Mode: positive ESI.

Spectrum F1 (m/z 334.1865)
(59.0493, 30) = C3H7O+; (73.0648, 28) = C4H9O+; (95.0857, 32) = C7H11+; (97.0651, 82) = C6H9O+;
(99.0443, 100) = C5H7O2+; (101.0600, 88) = C5H9O2+; (111.0806, 30) = C7H11O+; (113.0599, 50) = C6H9O2+;
(115.0755, 39) = C6H11O2+; (123.0805, 44) = C8H11O+
Interpretation: C15H28NO7+; most likely C15H24O7 as [M+NH4]+. No structure assigned. tR 298 s.

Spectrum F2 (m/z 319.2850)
(69.0699, 68) = C5H9+; (81.0700, 85) = C6H9+; (83.0856, 40) = C6H11+; (95.0858, 100) = C7H11+;
(109.1014, 98) = C8H13+; (123.1169, 86) = C9H15+; (137.1323, 59) = C10H17+; (247.2419, 45) = C18H31+;
(265.2527, 89) = C18H33O+; (283.2632, 45) = C18H35O2+
Interpretation: C18H39O4+; most likely C18H38O4 as [M+H]+. No structure assigned. tR 308 s.

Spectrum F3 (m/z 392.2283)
(95.0857, 26) = C7H11+; (97.0650, 100) = C6H9O+; (99.0443, 50) = C5H7O2+; (101.0601, 55) = C5H9O2+;
(109.0650, 49) = C7H9O+; (113.0599, 72) = C6H9O2+; (115.0755, 35) = C6H11O2+; (123.0804, 31) = C8H11O+;
(131.0702, 28) = C6H11O3+; (169.0858, 36) = C9H13O3+
Interpretation: C18H34NO8+; most likely C18H30O8 as [M+NH4]+. No structure assigned. tR 304 s.
Possible structures for C18H30O8 [M+NH4]+ (probability): CC(OCC1CO1)C(OCC1CO1)C(OCC1CO1)C(C)OCC1CO1 (0.07); C(OCC(COCC1CO1)C(COCC1CO1)COCC1CO1)C1CO1 (0.04); not listed (0.89)

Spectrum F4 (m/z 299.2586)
(81.0700, 100) = C6H9+; (95.0857, 98) = C7H11+; (109.1014, 88) = C8H13+; (121.1013, 70) = C9H13+;
(123.1169, 69) = C9H15+; (137.1324, 75) = C10H17+; (163.1481, 54) = C12H19+; (245.2265, 81) = C18H29+;
(263.2370, 68) = C18H31O+; (281.2475, 70) = C18H33O2+
Interpretation: Composition C18H35O3+; not identified further. tR 301 s.

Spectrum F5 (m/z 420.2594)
(74.0965, 100); (89.0599, 39) = C4H9O2+; (97.0651, 42) = C6H9O+; (99.0443, 56) = C5H7O2+;
(111.0807, 18) = C7H11O+; (113.0600, 20) = C6H9O2+; (121.0650, 16) = C8H9O+; (123.0806, 22) = C8H11O+;
(130.1589, 17); (133.0858, 19) = C6H13O3+
Interpretation: Composition C20H38NO8+; not identified further. tR 299 s.

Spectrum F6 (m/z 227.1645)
(71.0491, 8) = C4H7O+; (107.0858, 9) = C8H11+; (109.1014, 100) = C8H13+; (121.1012, 13) = C9H13+;
(127.1117, 26) = C8H15O+; (133.1011, 17) = C10H13+; (149.1324, 23) = C11H17+; (173.1323, 10) = C13H17+;
(191.1427, 19) = C13H19O+; (209.1533, 11) = C13H21O2+
Interpretation: C13H23O3+; most likely C13H22O3 as [M+H]+. No structure assigned. tR 307 s.

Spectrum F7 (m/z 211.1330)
(83.0492, 77) = C5H7O+; (85.0649, 28) = C5H9O+; (107.0858, 32) = C8H11+; (109.0650, 54) = C7H9O+;
(123.1169, 27) = C9H15+; (135.0803, 100) = C9H11O+; (147.1169, 29) = C11H15+; (151.1117, 79) = C10H15O+;
(193.1222, 52) = C12H17O2+; (211.1316, 24) = C12H19O3+ precursor
Interpretation: Composition C12H19O3+; not identified further. tR 301 s.

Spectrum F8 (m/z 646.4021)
(73.0284, 13) = C3H5O2+; (87.0442, 14) = C4H7O2+; (89.0599, 100) = C4H9O2+; (99.0443, 92) = C5H7O2+;
(99.0806, 20) = C6H11O+; (130.1590, 27); (133.0858, 66) = C6H13O3+; (177.1121, 19) = C8H17O4+;
(215.1279, 14) = C11H19O4+; (629.3706, 16)
Interpretation: Composition C29H60NO14+; not identified further. tR 294 s.

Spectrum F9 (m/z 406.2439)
(74.0965, 85); (95.0858, 32) = C7H11+; (97.0651, 100) = C6H9O+; (99.0443, 74) = C5H7O2+;
(101.0600, 45) = C5H9O2+; (111.0807, 28) = C7H11O+; (113.0599, 46) = C6H9O2+; (115.0754, 30) = C6H11O2+;
(123.0804, 52) = C8H11O+; (157.0860, 20) = C8H13O3+
Interpretation: Composition C19H36NO8+; not identified further. tR 303 s.

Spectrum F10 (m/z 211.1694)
(71.0492, 21) = C4H7O+; (95.0858, 18) = C7H11+; (99.0443, 100) = C5H7O2+; (107.0858, 10) = C8H11+;
(109.1014, 10) = C8H13+; (113.0963, 14) = C7H13O+; (135.1167, 39) = C10H15+; (151.1118, 10) = C10H15O+;
(175.1480, 14) = C13H19+; (211.1690, 49) = C13H23O2+ precursor
Interpretation: Composition C13H23O2+; not identified further. tR 293 s.

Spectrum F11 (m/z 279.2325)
(81.0700, 69) = C6H9+; (95.0857, 100) = C7H11+; (107.0858, 37) = C8H11+; (109.1014, 77) = C8H13+;
(121.1012, 42) = C9H13+; (123.1169, 44) = C9H15+; (125.0961, 85) = C8H13O+; (137.1324, 46) = C10H17+;
(243.2110, 49) = C18H27+; (279.2322, 56) = C18H31O2+ precursor
Interpretation: Composition C18H31O2+; not identified further. tR 303 s.
Possible structures (probability): CC(=O)C=CC1C(C)(O)CCC2C(C)(C)CCCC21C as [M+H]+ (0.04); CC1(C)CCCC2(C)C1CCC(C)(O)C2C=C(CO)CO as [M+H-H2O]+ (0.04); 3-hydroxy-6,10,14-trimethylpentadeca-5,9,13-trien-2-one, CC(=O)C(O)CC=C(C)CCC=C(C)CCC=C(C)C as [M+H]+ (0.03); not listed (0.89)

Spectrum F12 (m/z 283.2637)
(69.0699, 87) = C5H9+; (71.0491, 45) = C4H7O+; (81.0700, 72) = C6H9+; (83.0856, 47) = C6H11+;
(95.0857, 89) = C7H11+; (109.1014, 100) = C8H13+; (123.1169, 89) = C9H15+; (137.1323, 42) = C10H17+;
(247.2420, 39) = C18H31+; (265.2525, 65) = C18H33O+
Interpretation: Composition C18H35O2+; not identified further. May be an in-source fragment. tR 308 s.

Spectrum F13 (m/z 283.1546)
(69.0699, 68) = C5H9+; (81.0700, 87) = C6H9+; (95.0858, 100) = C7H11+; (109.0651, 84) = C7H9O+;
(109.1014, 89) = C8H13+; (111.0443, 63) = C6H7O2+; (111.0807, 90) = C7H11O+; (113.0599, 89) = C6H9O2+;
(123.0806, 76) = C8H11O+; (283.1538, 65) = C15H23O5+ precursor
Interpretation: Composition C15H23O5+; not identified further. tR 306 s.

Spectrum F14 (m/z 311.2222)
(71.0492, 43) = C4H7O+; (85.0649, 65) = C5H9O+; (109.1015, 45) = C8H13+; (123.0805, 73) = C8H11O+;
(125.0962, 100) = C8H13O+; (127.1118, 73) = C8H15O+; (137.0960, 46) = C9H13O+; (155.1066, 61) = C9H15O2+;
(275.2010, 46) = C18H27O2+; (293.2111, 83) = C18H29O3+
Interpretation: Composition C18H31O4+; not identified further. tR 302 s.

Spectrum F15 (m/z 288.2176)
(83.0492, 22) = C5H7O+; (85.0649, 14) = C5H9O+; (97.0651, 12) = C6H9O+; (99.0443, 15) = C5H7O2+;
(111.0807, 64) = C7H11O+; (125.0961, 43) = C8H13O+; (195.1378, 25) = C12H19O2+; (211.1328, 12) = C12H19O3+;
(235.1694, 24) = C15H23O2+; (253.1798, 100) = C15H25O3+
Interpretation: C15H30NO4+; most likely C15H26O4 as [M+NH4]+. No structure assigned. tR 292 s.

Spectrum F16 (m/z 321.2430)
(81.0700, 50) = C6H9+; (85.0649, 82) = C5H9O+; (95.0857, 66) = C7H11+; (97.0651, 55) = C6H9O+;
(99.0443, 71) = C5H7O2+; (111.0806, 52) = C7H11O+; (125.0961, 100) = C8H13O+; (133.1011, 55) = C10H13+;
(175.1479, 68) = C13H19+; (321.2432, 74) = C20H33O3+ precursor
Interpretation: Composition C20H33O3+; not identified further. tR 297 s.

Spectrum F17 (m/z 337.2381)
(81.0700, 44) = C6H9+; (95.0858, 43) = C7H11+; (101.0600, 51) = C5H9O2+; (107.0857, 40) = C8H11+;
(109.0650, 43) = C7H9O+; (109.1014, 42) = C8H13+; (123.0807, 44) = C8H11O+; (125.0962, 67) = C8H13O+;
(319.2249, 51); (337.2377, 100) = C20H33O4+ precursor
Interpretation: Composition C20H33O4+; not identified further. tR 292 s.

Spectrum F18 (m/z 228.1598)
(85.0649, 23) = C5H9O+; (109.0650, 48) = C7H9O+; (113.0599, 22) = C6H9O2+; (135.0803, 92) = C9H11O+;
(147.1168, 17) = C11H15+; (151.1116, 24) = C10H15O+; (163.9648, 14); (175.1116, 22) = C12H15O+;
(193.1221, 100) = C12H17O2+; (211.1327, 52) = C12H19O3+
Interpretation: Composition C12H22NO3+; not identified further. tR 300 s.

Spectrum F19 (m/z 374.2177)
(74.0964, 72); (97.0650, 58) = C6H9O+; (99.0443, 27) = C5H7O2+; (101.0601, 26) = C5H9O2+;
(109.0650, 48) = C7H9O+; (111.0806, 43) = C7H11O+; (113.0599, 67) = C6H9O2+; (115.0755, 26) = C6H11O2+;
(123.0804, 31) = C8H11O+; (169.0858, 100) = C9H13O3+
Interpretation: Tentative composition C18H32NO7+. tR 303 s.

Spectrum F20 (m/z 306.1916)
(57.0337, 10) = C3H5O+; (59.0494, 10) = C3H7O+; (67.0543, 9) = C5H7+; (69.0699, 14) = C5H9+;
(97.0651, 37) = C6H9O+; (99.0443, 11) = C5H7O2+; (101.0600, 12) = C5H9O2+; (111.0807, 19) = C7H11O+;
(113.0599, 100) = C6H9O2+; (182.9022, 14)
Interpretation: C14H28NO6+; most likely C14H24O6 as [M+NH4]+. No structure assigned. tR 296 s.

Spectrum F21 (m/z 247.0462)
(95.0858, 6) = C7H11+; (113.0601, 6) = C6H9O2+; (121.1011, 5) = C9H13+; (184.0549, 10);
(215.0195, 13) = C9H11O2S2+; (216.9993, 5) = C8H9O3S2+; (229.1200, 5); (230.0431, 100) = C10H14O2S2+•;
(232.0224, 48) = C9H12O3S2+•; (247.0459, 96) = C10H15O3S2+ precursor
Interpretation: C10H15O3S2+; most likely C10H14O3S2 as [M+H]+. No structure assigned. tR 294 s.

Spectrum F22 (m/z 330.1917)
(74.0965, 10); (109.0650, 29) = C7H9O+; (113.0599, 23) = C6H9O2+; (123.0805, 12) = C8H11O+;
(169.0858, 100) = C9H13O3+; (185.0807, 20) = C9H13O4+; (235.1329, 13) = C14H19O3+; (253.1433, 23) = C14H21O4+;
(295.1542, 9) = C16H23O5+; (313.1644, 18) = C16H25O6+
Interpretation: Composition C16H28NO6+; not identified further. tR 299 s.

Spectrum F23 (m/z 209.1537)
(67.0543, 5) = C5H7+; (69.0699, 5) = C5H9+; (107.0858, 5) = C8H11+; (109.1014, 100) = C8H13+;
(121.1012, 6) = C9H13+; (127.1117, 9) = C8H15O+; (149.1324, 12) = C11H17+; (173.1324, 5) = C13H17+;
(191.1428, 11) = C13H19O+; (209.1534, 6) = C13H21O2+ precursor
Interpretation: Composition C13H21O2+; not identified further. tR 307 s.

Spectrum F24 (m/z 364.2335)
(59.0493, 17) = C3H7O+; (74.0965, 57); (95.0857, 19) = C7H11+; (97.0651, 71) = C6H9O+;
(99.0443, 77) = C5H7O2+; (101.0601, 43) = C5H9O2+; (111.0808, 21) = C7H11O+; (113.0599, 100) = C6H9O2+;
(115.0754, 19) = C6H11O2+; (123.0805, 35) = C8H11O+
Interpretation: Composition C17H34NO7+; not identified further. tR 308 s.

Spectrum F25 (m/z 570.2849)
(70.0651, 21) = C4H8N+; (74.0965, 14) = C4H12N+; (88.0395, 47) = C3H6NO2+; (130.1590, 45) = C8H20N+;
(136.0755, 46) = C8H10NO+; (158.1540, 19) = C9H20NO+; (180.0687, 100) = C6H14NO3S+; (200.1641, 37) = C11H22NO2+;
(228.1597, 10) = C12H22NO3+; (363.2279, 8) = C20H31N2O4+
Interpretation: C27H44N3O8S+; most likely C27H43N3O8S as [M+H]+. No structure assigned. tR 295 s.

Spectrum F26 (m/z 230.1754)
(109.1013, 6) = C8H13+; (111.0806, 5) = C7H11O+; (119.0856, 5) = C9H11+; (121.1012, 20) = C9H13+;
(137.0959, 28) = C9H13O+; (149.1324, 17) = C11H17+; (153.1272, 4) = C10H17O+; (177.1272, 27) = C12H17O+;
(195.1376, 100) = C12H19O2+; (213.1483, 17) = C12H21O3+
Interpretation: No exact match. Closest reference: 2-((1S)-1-Hydroxypentyl)-4-methoxy-2,3-dihydropyran-6-one, CCCCC(O)C1CC(OC)=CC(=O)O1 ([M+NH4]+ 232.1543), shifted by -1.9793 (+CH2 -O). Ion C12H24NO3+, neutral C12H20O3. The link is tentative. tR 310 s.

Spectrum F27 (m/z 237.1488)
(109.0650, 4) = C7H9O+; (123.0805, 3) = C8H11O+; (135.0804, 3) = C9H11O+; (159.1168, 18) = C12H15+;
(163.0753, 4) = C10H11O2+; (177.1273, 8) = C12H17O+; (179.1065, 4) = C11H15O2+; (181.0857, 11) = C10H13O3+;
(219.1380, 8) = C14H19O2+; (237.1485, 100) = C14H21O3+ precursor
Interpretation: C14H21O3+; most likely C14H20O3 as [M+H]+. No structure assigned. tR 298 s.

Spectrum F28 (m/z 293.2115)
(95.0857, 49) = C7H11+; (99.0443, 50); (101.0600, 64); (107.0858, 57) = C8H11+;
(109.1014, 57) = C8H13+; (121.1013, 61) = C9H13+; (123.0805, 87) = C8H11O+; (125.0961, 63) = C8H13O+;
(275.2008, 84) = C18H27O2+; (293.2111, 100) = C18H29O3+ precursor
Interpretation: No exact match. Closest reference: 5-hydroxyculmorin, CC1(C)C(O)CCC2(C)C3C(O)CC2(C)C(O)C31 ([M+H-H2O]+ 237.1849), shifted by +56.0262 (+C3H4O). That gives C18H29O3+. The formula is firmer than the structure. tR 300 s.

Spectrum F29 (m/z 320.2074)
(55.0545, 21) = C4H7+; (59.0493, 21) = C3H7O+; (69.0699, 13) = C5H9+; (95.0857, 34) = C7H11+;
(97.0651, 100) = C6H9O+; (99.0443, 87) = C5H7O2+; (101.0601, 41) = C5H9O2+; (113.0599, 21) = C6H9O2+;
(115.0755, 31) = C6H11O2+; (123.0806, 30) = C8H11O+
Interpretation: C15H30NO6+; most likely C15H26O6 as [M+NH4]+. No structure assigned. tR 301 s.
Possible structures for C15H26O6 [M+NH4]+ (probability): CC1(C)OCC(C2OC(C)(C)OC2C2COC(C)(C)O2)O1 (0.23); CC1(C)OCC(C2OC(C)(C)OC3COC(C)(C)OC32)O1 (0.04); not listed (0.73)

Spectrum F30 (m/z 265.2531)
(69.0699, 78) = C5H9+; (71.0492, 34) = C4H7O+; (81.0700, 81) = C6H9+; (83.0856, 41) = C6H11+;
(95.0858, 100) = C7H11+; (109.1014, 95) = C8H13+; (123.1169, 81) = C9H15+; (137.1323, 66) = C10H17+;
(247.2421, 47) = C18H31+; (265.2526, 78) = C18H33O+ precursor
Interpretation: Composition C18H33O+; not identified further. tR 309 s.

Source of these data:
Study organism: Cyanobacteria
Instrument: Q Exactive
Preparation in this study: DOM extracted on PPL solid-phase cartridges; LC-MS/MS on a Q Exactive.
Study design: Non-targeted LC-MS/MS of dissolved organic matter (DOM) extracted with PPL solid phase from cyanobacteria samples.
Extract: PPL solid phase extraction
Material: dissolved organic matter PPL extract
Study: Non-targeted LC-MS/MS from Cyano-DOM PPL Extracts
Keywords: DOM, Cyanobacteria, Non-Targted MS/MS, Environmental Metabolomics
